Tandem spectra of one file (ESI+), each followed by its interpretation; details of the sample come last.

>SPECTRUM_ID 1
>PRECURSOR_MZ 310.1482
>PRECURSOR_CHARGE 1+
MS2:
* 310.147	100 <precursor>
* 146.027	71 <C5H8NO2S+ loss of C11H16O>
* 100.022	47 <C4H6NS+>
* 105.001	12 <C3H5O2S+>
* 58.995	7 <C2H3S+>
* 86.990	7 <C3H3OS+>
ID: Ion C16H24NO3S+; neutral C16H23NO3S, RDBE 6; structure open. RT = 210 s

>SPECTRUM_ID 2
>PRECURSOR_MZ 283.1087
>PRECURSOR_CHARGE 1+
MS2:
* 188.071	100 <C11H10NO2+ loss of C5H5NO>
* 146.060	85 <C9H8NO+ loss of C7H7NO2>
* 118.065	40 <C8H8N+ loss of C8H7NO3>
* 144.081	21 <C10H10N+ loss of C6H5NO3>
* 283.106	19 <precursor>
* 84.081	15
* 96.044	14 <C5H6NO+ loss of C11H9NO2>
* 170.060	6 <C11H8NO+ loss of C5H7NO2>
* 134.097	5
* 237.122	5
ID: The ion is C16H15N2O3+. (p = 0.94). RT = 209 s

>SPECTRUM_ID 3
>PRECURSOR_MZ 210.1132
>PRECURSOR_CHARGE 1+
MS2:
* 210.113	100 <precursor>
* 96.044	77 <C5H6NO+ loss of C6H10O2>
* 69.070	10 <C5H9+ loss of C6H7NO3>
* 73.065	5 <C4H9O+ loss of C7H7NO2>
* 73.028	4 <C3H5O2+ loss of C8H11NO>
* 164.060	4
ID: Ion formula probably C11H16NO3+. (p = 0.76). RT = 203 s

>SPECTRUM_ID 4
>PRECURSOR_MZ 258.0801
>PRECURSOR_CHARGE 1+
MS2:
* 133.032	100 <C5H9O2S+ loss of C6H7NO2>
* 258.079	92 <precursor>
* 87.026	38 <C4H7S+ loss of C7H9NO4>
* 126.055	28 <C6H8NO2+ loss of C5H8O2S>
* 61.011	28 <C2H5S+ loss of C9H11NO4>
* 164.071	18 <C9H10NO2+ loss of C2H6O2S>
* 70.065	17 <C4H8N+ loss of C7H8O4S>
* 86.096	11 <C5H12N+ loss of C6H4O4S>
* 98.096	9 <C6H12N+ loss of C5H4O4S>
* 85.028	7 <C4H5O2+ loss of C7H11NO2S>
ID: Ion formula probably C11H16NO4S+. (p = 0.54). RT = 204 s.
Structure candidates for C11H15NO4S [M+H]+, most likely first: CSCCC(C(=O)O)n1ccc(=O)c(O)c1C (35%); CSCCC(C(=O)O)n1c(C)cc(O)cc1=O (12%); other (53%)

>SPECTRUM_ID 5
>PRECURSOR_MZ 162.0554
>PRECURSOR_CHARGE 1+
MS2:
* 162.055	100 <precursor>
* 116.050	13 <C8H6N+ loss of CH2O2>
* 144.044	12 <C9H6NO+ loss of H2O>
* 134.060	11 <C8H8NO+ loss of CO>
* 116.972	3
* 117.980	2
* 106.065	2 <C7H8N+ loss of C2O2>
* 134.082	2
* 89.038	2 <C7H5+ loss of C2H3NO2>
* 91.054	1 <C7H7+ loss of C2HNO2>
ID: Likely formula C9H7NO2 ([M+H]+, ion C9H8NO2+). Likely class: Quinolines and derivatives. (p = 0.96). RT = 207 s.
Structure candidates for C9H7NO2 [M+H]+, most likely first: Quinoline-4,8-diol, Oc1ccnc2c(O)cccc12 (6%); quinoline-2,6-diol, Oc1ccc2nc(O)ccc2c1 (5%); 1,5-isoquinolinediol, O=c1[nH]ccc2c(O)cccc12 (4%); 4,6-Dihydroxyquinoline, O=c1cc[nH]c2ccc(O)cc12 (4%); other (81%)

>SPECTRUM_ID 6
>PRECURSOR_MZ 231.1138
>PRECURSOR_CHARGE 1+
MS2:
* 158.096	100 <C11H12N+ loss of C2H3NO2>
* 72.081	37
* 130.065	28 <C9H8N+ indolylmethyl (quinolinium)>
* 231.113	26 <precursor>
* 188.071	25 <C11H10NO2+ loss of C2H5N>
* 168.081	24 <C12H10N+ loss of CH5NO2>
* 214.086	24 <C13H12NO2+ loss of NH3>
* 143.073	16 <C10H9N+•>
* 146.060	15 <C9H8NO+ loss of C4H7NO>
* 86.096	12
ID: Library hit: Tetrahydroharman-3-carboxylic acid; C13H14N2O2; [M+H]+; CC1NC(C(=O)O)Cc2c1[nH]c1ccccc21. RT = 203 s

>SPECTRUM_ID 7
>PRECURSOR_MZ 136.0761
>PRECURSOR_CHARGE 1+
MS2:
* 91.054	100 <C7H7+ loss of CH3NO>
* 136.076	26 <precursor>
ID: The ion is C8H10NO+. (p = 1.00). RT = 202 s

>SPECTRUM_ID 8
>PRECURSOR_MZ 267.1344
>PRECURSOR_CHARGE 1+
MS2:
* 267.134	100 <precursor>
* 221.128	44 <C12H17N2O2+ loss of CH2O2>
* 96.044	36 <C5H6NO+ loss of C8H13NO3>
* 84.081	14 <C5H10N+ loss of C8H9NO4>
* 99.044	11 <C5H7O2+ loss of C8H12N2O2>
* 136.039	6 <C7H6NO2+ loss of C6H13NO2>
* 124.076	6 <C7H10NO+ loss of C6H9NO3>
* 81.070	6 <C6H9+ loss of C7H10N2O4>
* 79.054	6 <C6H7+ loss of C7H12N2O4>
* 72.081	5 <C4H10N+ loss of C9H9NO4>
ID: Likely formula C13H18N2O4 ([M+H]+, ion C13H19N2O4+). (p = 0.76). RT = 202 s

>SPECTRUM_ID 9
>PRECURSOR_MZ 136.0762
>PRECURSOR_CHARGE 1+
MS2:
* 91.054	100 <C7H7+ loss of CH3NO>
* 136.076	24 <precursor>
ID: The ion is C8H10NO+. Likely class: Benzene and substituted derivatives. (p = 1.00). RT = 205 s

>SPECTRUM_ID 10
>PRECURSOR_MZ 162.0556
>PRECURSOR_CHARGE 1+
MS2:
* 162.055	100 <precursor>
* 144.044	15 <C9H6NO+ loss of H2O>
* 116.050	15 <C8H6N+ loss of CH2O2>
* 134.060	12 <C8H8NO+ loss of CO>
* 89.039	2 <C7H5+ loss of C2H3NO2>
* 106.065	2 <C7H8N+ loss of C2O2>
* 91.054	1 <C7H7+ loss of C2HNO2>
* 116.972	1
* 117.980	1
* 98.061	1
ID: The ion is C9H8NO2+. Likely class: Quinolines and derivatives. (p = 1.00). RT = 203 s

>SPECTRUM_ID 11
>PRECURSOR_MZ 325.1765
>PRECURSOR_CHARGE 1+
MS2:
* 325.175	100 <precursor>
* 84.081	45 <C5H10N+>
* 192.101	34 <C11H14NO2+ loss of C5H11NO3>
* 72.081	25 <C4H10N+>
* 210.112	19 <C11H16NO3+ loss of C5H9NO2>
* 199.071	17 <C8H11N2O4+ loss of C8H14O>
* 126.055	15 <C6H8NO2+ loss of C10H17NO3>
* 70.065	14 <C4H8N+>
* 86.096	14 <C5H12N+>
* 255.133	12 <C12H19N2O4+ loss of C4H6O>
ID: The ion is C16H25N2O5+. (p = 0.93). RT = 204 s

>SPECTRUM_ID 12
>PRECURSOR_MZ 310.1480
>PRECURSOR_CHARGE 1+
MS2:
* 310.147	100 <precursor>
* 146.027	82 <C5H8NO2S+ loss of C11H16O>
* 100.022	57 <C4H6NS+>
* 105.001	16 <C3H5O2S+>
* 86.990	9 <C3H3OS+>
* 58.995	8 <C2H3S+>
ID: C16H24NO3S+ fits the precursor and fragments; [M+H]+ of C16H23NO3S. Structure not assigned. RT = 206 s

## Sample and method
Organism or sample type: Mus musculus
Acquired on: Q Exactive
Method: Q Exactive
Material: feces
Strain: C57BL/6J
Study: Hyperglycemic Gut Antibiotic Resilience
Keywords: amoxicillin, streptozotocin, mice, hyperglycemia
